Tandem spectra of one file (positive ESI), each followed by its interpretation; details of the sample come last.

Spectrum(spectrum_id="S1", precursor_mz=817.5852, precursor_charge="1+", mz=[81.0706,145.1016,147.1172,159.1171,161.1328,173.1329,193.1229,199.1487,207.1385,213.1643,319.2429,337.2535,355.2634,356.2672,373.2745], intensity=[5,4,6,18,10,6,4,4,4,5,7,16,100,5,17], assignment=["C6H9+","C11H13+","C11H15+","C12H15+","C12H17+","C13H17+","C12H17O2+","C15H19+","C13H19O2+","C16H21+","C24H31+","C24H33O+","C24H35O2+","","C24H37O3+"])
Interpretation: The ion is C48H81O10+. Class: Steroids and steroid derivatives. Estimated probability 1.00. RT 860 s.
Ranked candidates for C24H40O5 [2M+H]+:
Muricholic acid, CC(CCC(=O)O)C1CCC2C3C(O)C(O)C4CC(O)CCC4(C)C3CCC12C 0.30
not listed 0.70

Spectrum(spectrum_id="S2", precursor_mz=341.2695, precursor_charge="1+", mz=[69.0709,81.0708,83.0864,85.0656,93.0707,95.0863,97.0656,107.0863,109.0655,109.1018,111.0448,111.0812,119.0862,121.1018,123.0812,123.1175,133.1019,135.1174,137.0966,137.1331,139.1122,147.1174,149.1330,151.1123,161.0969,179.1075,197.1181,305.2487], intensity=[41,79,30,23,43,99,44,54,68,87,24,37,33,74,39,43,28,45,45,26,100,29,53,27,22,46,37,37], assignment=["C5H9+","C6H9+","C6H11+","C5H9O+","C7H9+","C7H11+","C6H9O+","C8H11+","C7H9O+","C8H13+","C6H7O2+","C7H11O+","C9H11+","C9H13+","C8H11O+","C9H15+","C10H13+","C10H15+","C9H13O+","C10H17+","C9H15O+","C11H15+","C11H17+","C10H15O+","C11H13O+","C11H15O2+","C11H17O3+","C20H33O2+ (loss of 2 H2O)"])
Interpretation: Ion C20H37O4+, likely [M+H]+ of C20H36O4; structure open. Estimated probability 0.85. RT 861 s.
Ranked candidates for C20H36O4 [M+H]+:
CC1CC(C)(C)CC(C)C12OOC1(OO2)C(C)CC(C)(C)CC1C 0.05
CCCCC(CC)CC=CC1(CC)CC(CC)C(CC(=O)O)OO1 0.05
CCC(C)C(O)C(C)C(=O)C(C)CC(C)CC(C)C1OC(=O)C1C 0.03
not listed 0.87

Spectrum(spectrum_id="S3", precursor_mz=359.2801, precursor_charge="1+", mz=[69.0708,81.0708,85.0656,93.0706,95.0863,97.0656,99.0448,107.0862,109.0656,109.1019,111.0812,115.0760,121.1018,123.0810,123.1174,125.0967,135.1174,137.0603,137.1331,149.1331,177.1644,188.1289,189.1324,197.1182,295.2106,305.2484,323.2072,341.2161], intensity=[26,73,42,28,96,52,32,36,40,81,53,28,54,26,52,24,45,41,40,38,30,33,28,35,47,100,31,35], assignment=["C5H9+","C6H9+","C5H9O+","C7H9+","C7H11+","C6H9O+","C5H7O2+","C8H11+","C7H9O+","C8H13+","C7H11O+","C6H11O2+","C9H13+","C8H11O+","C9H15+","C8H13O+","C10H15+","C8H9O2+","C10H17+","C11H17+","C13H21+","","","C11H17O3+","","C20H33O2+ (loss of 3 H2O)","",""])
Interpretation: Ion C20H39O5+, likely [M+H]+ of C20H38O5; structure open. Estimated probability 0.95. RT 861 s.

Spectrum(spectrum_id="S4", precursor_mz=227.1284, precursor_charge="1+", mz=[67.0552,69.0708,81.0707,83.0863,85.0656,93.0706,95.0863,97.0656,107.0862,109.0655,109.1019,111.0447,113.0604,119.0861,121.1018,123.0811,131.0860,135.0809,135.1174,139.1122,145.1016,149.0966,149.1326,163.1123,167.1075,169.0865,191.1073,209.1178], intensity=[15,14,25,14,54,21,22,15,29,50,22,22,29,14,58,100,29,19,18,15,26,69,17,38,27,44,52,28], assignment=["C5H7+","C5H9+","C6H9+","C6H11+","C5H9O+","C7H9+","C7H11+","C6H9O+","C8H11+","C7H9O+","C8H13+","C6H7O2+","C6H9O2+","C9H11+","C9H13+","C8H11O+","C10H11+ (loss of C2H8O4)","C9H11O+ (loss of C3H8O3)","C10H15+ (loss of C2H4O4)","C9H15O+ (loss of C3H4O3)","C11H13+ (loss of CH6O4)","C10H13O+ (loss of C2H6O3)","C11H17+ (loss of CH2O4)","C11H15O+ (loss of CH2O2 + H2O)","C10H15O2+ (loss of C2H4O2)","C9H13O3+ (loss of C3H6O)","C12H15O2+ (loss of 2 H2O)","C12H17O3+ (loss of H2O)"])
Interpretation: The ion is C12H19O4+. Estimated probability 1.00. RT 861 s.

Spectrum(spectrum_id="S5", precursor_mz=271.2273, precursor_charge="1+", mz=[55.0553,57.0709,69.0708,71.0864,81.0708,83.0864,95.0863,97.0656,97.1019,107.0862,109.1018,111.0811,115.0760,119.0861,121.1018,123.0810,123.1174,127.0760,133.1016,135.1174,137.0967,147.1173,151.1122,153.1280,161.1331,179.1438,207.1388,217.1957], intensity=[20,38,62,24,41,100,55,43,31,37,43,31,83,33,54,54,25,22,26,25,40,40,23,24,45,32,24,21], assignment=["C4H7+","C4H9+","C5H9+","C5H11+","C6H9+","C6H11+","C7H11+","C6H9O+","C7H13+","C8H11+","C8H13+","C7H11O+","C6H11O2+","C9H11+","C9H13+","C8H11O+","C9H15+","C7H11O2+","C10H13+","C10H15+","C9H13O+","C11H15+","","C10H17O+","","","","C16H25+ (loss of 3 H2O)"])
Interpretation: Ion C16H31O3+, likely [M+H]+ of C16H30O3; structure open. Estimated probability 0.81. RT 861 s.

Spectrum(spectrum_id="S6", precursor_mz=339.2537, precursor_charge="1+", mz=[69.0708,81.0707,83.0863,93.0706,95.0863,107.0863,109.1018,111.0811,119.0860,121.1018,123.0811,123.1174,125.0966,127.1122,133.1018,135.1174,143.1072,147.1172,149.1328,153.0915,159.1173,163.1124,173.1331,175.1488,199.1489,217.1596,235.1699,303.2325], intensity=[40,64,34,39,84,58,99,37,55,71,35,61,32,32,44,47,32,36,33,31,33,32,33,31,50,31,97,100], assignment=["C5H9+","C6H9+","C6H11+","C7H9+","C7H11+","C8H11+","C8H13+","C7H11O+","C9H11+","C9H13+","C8H11O+","C9H15+","C8H13O+","C8H15O+","C10H13+","C10H15+","C8H15O2+","C11H15+","C11H17+","C9H13O2+","C12H15+","C11H15O+","C13H17+","C13H19+","","","C15H23O2+","C20H31O2+ (loss of 2 H2O)"])
Interpretation: The ion is C20H35O4+. Estimated probability 1.00. RT 862 s.

Spectrum(spectrum_id="S7", precursor_mz=327.2286, precursor_charge="1+", mz=[70.0661,86.0972,95.0863,98.9849,109.0654,116.0712,123.0810,184.1703], intensity=[21,64,5,5,4,100,5,15], assignment=["C4H8N+","C5H12N+","C7H11+","","C7H9O+","C5H10NO2+","C8H11O+","C11H22NO+"])
Interpretation: Ion C17H31N2O4+, likely [M+H]+ of C17H30N2O4; structure open. Class: Carboxylic acids and derivatives. Estimated probability 1.00. RT 863 s.

Spectrum(spectrum_id="S8", precursor_mz=237.1490, precursor_charge="1+", mz=[81.0708,93.0706,95.0862,107.0861,109.1018,119.0860,121.1017,123.0811,133.0653,133.1015,135.0445,135.1171,137.0966,149.0965,159.1172,161.0602,163.1120,173.1329,177.0917,177.1277,179.0711,179.1071,191.1072,191.1439,201.1281,219.1026,219.1386,237.1478], intensity=[30,23,34,35,33,23,39,27,29,32,75,22,42,26,29,89,27,27,46,30,23,43,100,47,24,25,62,62], assignment=["C6H9+","C7H9+","C7H11+","C8H11+","C8H13+","C9H11+","C9H13+","C8H11O+","C9H9O+","C10H13+","C8H7O2+","C10H15+","C9H13O+","C10H13O+ (loss of C4H8O2)","C12H15+ (loss of C2H6O3)","","C11H15O+ (loss of C3H6O2)","C13H17+ (loss of CH2O2 + H2O)","C11H13O2+ (loss of C3H8O)","C12H17O+ (loss of C2H4O2)","C10H11O3+ (loss of C4H10)","C11H15O2+ (loss of C3H6O)","C12H15O2+ (loss of C2H6O)","C13H19O+ (loss of CH2O2)","C14H17O+ (loss of 2 H2O)","","C14H19O2+ (loss of H2O)","C14H21O3+ (precursor)"])
Interpretation: Ion C14H21O3+, likely [M+H]+ of C14H20O3; structure open. Estimated probability 0.84. RT 863 s.

Spectrum(spectrum_id="S9", precursor_mz=279.1596, precursor_charge="1+", mz=[57.0709,67.0552,69.0708,81.0707,83.0864,85.1020,93.0707,95.0863,99.0812,107.0862,109.1019,113.0967,121.1018,123.1174,133.1018,135.1173,137.1330,145.1016,147.1174,149.0239,149.0967,149.1330,151.1485,159.1173,173.1331,243.2113,261.2220,279.1628], intensity=[16,33,8,58,7,13,9,60,8,12,30,23,13,21,13,10,19,6,11,100,8,14,7,8,13,7,11,6], assignment=["C4H9+","C5H7+","C5H9+","C6H9+","C6H11+","C6H13+","C7H9+","C7H11+","C6H11O+","C8H11+","C8H13+","C7H13O+","C9H13+","C9H15+","C10H13+","C10H15+","C10H17+","C11H13+","C11H15+","C8H5O3+","C10H13O+","C11H17+","C11H19+","C12H15+","C13H17+","","","C16H23O4+ (precursor)"])
Interpretation: Ion C16H23O4+, likely [M+H]+ of C16H22O4; structure open. Estimated probability 0.98. RT 863 s.

Spectrum(spectrum_id="S10", precursor_mz=309.2067, precursor_charge="1+", mz=[81.0707,93.0706,95.0863,97.0656,107.0863,109.1018,111.0810,119.0860,121.1018,123.0810,125.0967,131.0862,133.1018,135.1172,137.0966,139.1122,141.0552,145.1018,149.0965,151.1121,153.0551,163.1123,175.1126,245.1910,255.1750,273.1859,291.1603,291.1965], intensity=[17,16,23,11,20,18,13,12,22,36,15,13,19,11,19,29,14,15,13,13,100,11,25,13,19,46,74,41], assignment=["C6H9+","C7H9+","C7H11+","C6H9O+","C8H11+","C8H13+","C7H11O+","C9H11+","C9H13+","C8H11O+","C8H13O+","C10H11+","C10H13+","C10H15+","C9H13O+","C9H15O+","C7H9O3+","C11H13+","C10H13O+","C10H15O+","C8H9O3+","C11H15O+","C12H15O+","C17H25O+ (loss of CH2O2 + H2O)","C18H23O+ (loss of 3 H2O)","C18H25O2+ (loss of 2 H2O)","","C18H27O3+ (loss of H2O)"])
Interpretation: The ion is C18H29O4+. Estimated probability 1.00. RT 863 s.

Spectrum(spectrum_id="S11", precursor_mz=389.1717, precursor_charge="1+", mz=[95.0863,123.1174,124.0763,127.0759,160.0762,178.0868,192.1026,218.0819,219.0896,220.0974,248.0925,264.0875,265.0941,266.1034,335.2230,353.2470,371.2588], intensity=[4,14,10,5,8,6,35,32,9,41,9,100,6,4,6,12,7], assignment=["C7H11+","C9H15+","C7H10NO+","C7H11O2+","C10H10NO+","C10H12NO2+","C11H14NO2+","C12H12NO3+","","C12H14NO3+","C13H14NO4+","C13H14NO5+","","C13H16NO5+","","",""])
Interpretation: Ion C20H25N2O6+, likely [M+H]+ of C20H24N2O6; structure open. Estimated probability 0.75. RT 864 s.

Spectrum(spectrum_id="S12", precursor_mz=141.0912, precursor_charge="1+", mz=[55.0553,57.0346,57.0709,67.0552,69.0709,71.0501,79.0550,81.0343,81.0708,83.0500,83.0863,85.0293,85.0656,93.0707,95.0500,95.0863,97.0657,99.0449,99.0812,123.0811,123.1175,141.0916], intensity=[7,8,6,25,5,10,7,6,33,5,15,7,6,5,16,100,9,6,13,22,16,19], assignment=["C4H7+ (loss of C4H6O2)","C3H5O+ (loss of C5H8O)","C4H9+ (loss of C4H4O2)","C5H7+ (loss of C3H6O2)","C5H9+ (loss of C3H4O2)","C4H7O+ (loss of C4H6O)","C6H7+ (loss of C2H6O2)","C5H5O+ (loss of C3H8O)","C6H9+ (loss of C2H4O2)","C5H7O+ (loss of C3H6O)","C6H11+ (loss of C2H2O2)","C4H5O2+ (loss of C4H8)","C5H9O+ (loss of C3H4O)","C7H9+ (loss of CH4O2)","C6H7O+ (loss of C2H6O)","C7H11+ (loss of CH2O2)","C6H9O+ (loss of C2H4O)","C5H7O2+ (loss of C3H6)","C6H11O+ (loss of C2H2O)","C8H11O+ (loss of H2O)","","C8H13O2+ (precursor)"])
Interpretation: Ion C8H13O2+, likely [M+H]+ of C8H12O2; structure open. Estimated probability 0.82. RT 864 s.

Spectrum(spectrum_id="S13", precursor_mz=167.1070, precursor_charge="1+", mz=[67.0553,69.0708,79.0551,81.0707,83.0500,91.0549,93.0707,95.0864,97.0657,105.0707,107.0498,107.0863,109.0653,109.1017,111.0448,121.0656,121.1018,123.0811,123.1173,125.0601,125.0967,139.0761,139.1123,149.0455,149.0603,149.0967,149.1327,167.1073], intensity=[11,10,25,33,9,10,40,13,15,10,9,80,37,16,28,29,100,12,21,9,14,13,33,23,10,38,26,63], assignment=["C5H7+","C5H9+ (loss of C5H6O2)","C6H7+ (loss of C4H8O2)","C6H9+ (loss of C4H6O2)","C5H7O+ (loss of C5H8O)","C7H7+ (loss of C3H8O2)","C7H9+ (loss of C3H6O2)","C7H11+ (loss of C3H4O2)","C6H9O+ (loss of C4H6O)","C8H9+ (loss of C2H6O2)","C7H7O+ (loss of C3H8O)","C8H11+ (loss of C2H4O2)","C7H9O+ (loss of C3H6O)","C8H13+ (loss of C2H2O2)","C6H7O2+ (loss of C4H8)","C8H9O+ (loss of C2H6O)","C9H13+ (loss of CH2O2)","C8H11O+ (loss of C2H4O)","C9H15+ (loss of CO2)","C7H9O2+ (loss of C3H6)","C8H13O+ (loss of C2H2O)","C8H11O2+ (loss of C2H4)","C9H15O+ (loss of CO)","","","C10H13O+ (loss of H2O)","","C10H15O2+ (precursor)"])
Interpretation: The ion is C10H15O2+. Estimated probability 1.00. RT 864 s.

Spectrum(spectrum_id="S14", precursor_mz=121.0652, precursor_charge="1+", mz=[67.0550,77.0394,79.0550,91.0550,93.0706,95.0499,103.0547,105.0453,105.0705,119.0859,121.0656], intensity=[6,6,30,25,100,27,13,13,40,6,63], assignment=["C5H7+ (loss of C3H2O)","C6H5+ (loss of C2H4O)","C6H7+ (loss of C2H2O)","C7H7+ (loss of CH2O)","C7H9+ (loss of CO)","C6H7O+ (loss of C2H2)","C8H7+ (loss of H2O)","","","","C8H9O+ (precursor)"])
Interpretation: The ion is C8H9O+. Estimated probability 1.00. RT 865 s.

Spectrum(spectrum_id="S15", precursor_mz=101.0602, precursor_charge="1+", mz=[55.0552,59.0502,83.0499,101.0604], intensity=[90,29,100,41], assignment=["C4H7+ (loss of CH2O2)","C3H7O+ (loss of C2H2O)","C5H7O+ (loss of H2O)","C5H9O2+ (precursor)"])
Interpretation: The ion is C5H9O2+. Class: Lactones. Estimated probability 1.00. RT 865 s.

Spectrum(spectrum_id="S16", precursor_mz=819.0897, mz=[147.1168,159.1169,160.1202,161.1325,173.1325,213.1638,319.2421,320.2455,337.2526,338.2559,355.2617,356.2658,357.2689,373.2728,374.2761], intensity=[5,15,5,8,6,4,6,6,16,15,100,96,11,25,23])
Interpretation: No annotation. RT 865 s.

Spectrum(spectrum_id="S17", precursor_mz=361.2018, precursor_charge="1+", mz=[81.0707,95.0498,95.0862,107.0862,109.1018,119.0861,121.1018,123.0446,123.1173,133.1016,135.1172,141.0551,145.1016,147.1173,175.1488,185.1329,201.0918,201.1282,203.1438,215.1438,221.1180,221.1537,279.1751,297.1857,307.1705,315.1967,325.1808,343.1914], intensity=[36,29,63,21,36,20,31,100,21,20,19,34,29,39,38,18,22,25,66,25,29,34,38,72,36,62,86,73], assignment=["C6H9+","C6H7O+","C7H11+","C8H11+","C8H13+","C9H11+","C9H13+","C7H7O2+","C9H15+","C10H13+","C10H15+","C7H9O3+","C11H13+","C11H15+","C13H19+","C14H17+","C13H13O2+","C14H17O+","C14H19O+","C15H19O+","C13H17O3+","","C20H23O+ (loss of CH6O4)","C20H25O2+ (loss of CH2O2 + H2O)","C21H23O2+ (loss of 3 H2O)","C20H27O3+ (loss of CH2O2)","C21H25O3+ (loss of 2 H2O)","C21H27O4+ (loss of H2O)"])
Interpretation: The ion is C21H29O5+. Class: Prenol lipids. Estimated probability 1.00. RT 867 s.

Spectrum(spectrum_id="S18", precursor_mz=353.2330, precursor_charge="1+", mz=[81.0707,93.0707,95.0863,107.0863,109.1018,119.0861,121.1018,123.0810,123.1175,125.0603,125.0966,133.1016,135.0809,135.1173,137.0966,139.1123,143.1072,145.1017,147.1173,153.0915,153.1279,159.0811,163.1124,165.0917,181.1229,223.1697,299.2019,317.2129], intensity=[33,31,47,42,38,25,100,36,35,20,26,21,25,34,39,21,42,21,24,28,26,27,25,24,28,20,32,35], assignment=["C6H9+","C7H9+","C7H11+","C8H11+","C8H13+","C9H11+","C9H13+","C8H11O+","C9H15+","C7H9O2+","C8H13O+","C10H13+","C9H11O+","C10H15+","C9H13O+","C9H15O+","C8H15O2+","C11H13+","C11H15+","C9H13O2+","C10H17O+","C11H11O+","C11H15O+","C10H13O2+","C11H17O2+","C14H23O2+","C20H27O2+ (loss of 3 H2O)","C20H29O3+ (loss of 2 H2O)"])
Interpretation: Ion C20H33O5+, likely [M+H]+ of C20H32O5; structure open. Estimated probability 0.86. RT 867 s.

Spectrum(spectrum_id="S19", precursor_mz=283.1545, precursor_charge="1+", mz=[69.0709,81.0707,83.0863,89.0605,93.0707,95.0863,97.0656,99.0811,107.0863,109.0654,109.1019,111.0448,111.0810,113.0601,119.0863,121.1018,123.0811,125.0968,133.0865,135.1174,137.0968,145.1018,151.0761,169.0867,177.1277,219.1385,247.1339,247.1701], intensity=[22,39,23,86,27,47,30,18,30,33,38,30,27,29,22,41,100,19,30,21,23,19,26,34,19,20,32,28], assignment=["C5H9+","C6H9+","C6H11+","C4H9O2+","C7H9+","C7H11+","C6H9O+","C6H11O+","C8H11+","C7H9O+","C8H13+","C6H7O2+","C7H11O+","C6H9O2+","C9H11+","C9H13+","C8H11O+","C8H13O+","C6H13O3+","C10H15+","C9H13O+","C11H13+","C9H11O2+","C9H13O3+","C12H17O+","C14H19O2+ (loss of CH2O2 + H2O)","C15H19O3+ (loss of 2 H2O)",""])
Interpretation: The ion is C15H23O5+. Estimated probability 1.00. RT 867 s.

Spectrum(spectrum_id="S20", precursor_mz=139.1119, precursor_charge="1+", mz=[55.0188,55.0552,57.0709,67.0551,69.0345,69.0708,79.0551,81.0706,83.0500,83.0863,91.0550,93.0706,95.0499,95.0862,97.0655,103.0550,105.0453,111.0446,111.0812,121.0289,121.0401,121.0655,121.1018,139.1122], intensity=[4,15,5,9,16,20,16,13,37,14,12,65,47,21,92,6,6,9,12,22,16,35,60,100], assignment=["C3H3O+ (loss of C6H12)","C4H7+ (loss of C5H8O)","C4H9+ (loss of C5H6O)","C5H7+ (loss of C4H8O)","C4H5O+ (loss of C5H10)","C5H9+ (loss of C4H6O)","C6H7+ (loss of C3H8O)","C6H9+ (loss of C3H6O)","C5H7O+ (loss of C4H8)","C6H11+ (loss of C3H4O)","C7H7+ (loss of C2H8O)","C7H9+ (loss of C2H6O)","C6H7O+ (loss of C3H8)","C7H11+ (loss of C2H4O)","C6H9O+ (loss of C3H6)","","","","C7H11O+ (loss of C2H4)","","","","C9H13+ (loss of H2O)","C9H15O+ (precursor)"])
Interpretation: The ion is C9H15O+. Estimated probability 1.00. RT 868 s.

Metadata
Organism: Mus musculus
Acquired on: Q-Exactive
Study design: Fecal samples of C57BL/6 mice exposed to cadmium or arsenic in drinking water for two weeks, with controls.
Time: 2 weeks exposure
Medium: drinking water
Method: nanoLC Q-Exactive positive DDA
Strain: C57BL/6
Material: feces
Project: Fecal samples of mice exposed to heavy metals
